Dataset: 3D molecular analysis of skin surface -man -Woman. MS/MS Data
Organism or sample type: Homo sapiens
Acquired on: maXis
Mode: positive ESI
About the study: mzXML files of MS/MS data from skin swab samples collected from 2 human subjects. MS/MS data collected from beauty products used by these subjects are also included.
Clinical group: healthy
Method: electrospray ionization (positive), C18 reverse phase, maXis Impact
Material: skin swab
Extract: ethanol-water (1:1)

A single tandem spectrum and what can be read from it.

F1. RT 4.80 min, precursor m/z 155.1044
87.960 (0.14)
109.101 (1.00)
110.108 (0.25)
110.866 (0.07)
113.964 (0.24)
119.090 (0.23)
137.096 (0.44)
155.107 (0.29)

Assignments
F1 (155.1044): Likely formula C9H14O2 ([M+H]+, ion C9H15O2+).
Possible structures for C9H14O2 [M+H]+ (probability): CC1=C(O)C(=O)CC(C)(C)C1 (0.30) | 4-butyl-2-methyl-2H-furan-5-one, CCCCC1=CC(C)OC1=O (0.05) | 2-hydroxy-4-methyl-3-propylcyclopent-2-en-1-one, CCCC1=C(O)C(=O)CC1C (0.04) | 2-hydroxy-3-methyl-4-propan-2-ylcyclopent-2-en-1-one, CC1=C(O)C(=O)CC1C(C)C (0.04) | 2-hydroxy-3-methyl-4-propylcyclopent-2-en-1-one, CCCC1CC(=O)C(O)=C1C (0.04) | something else (0.53)
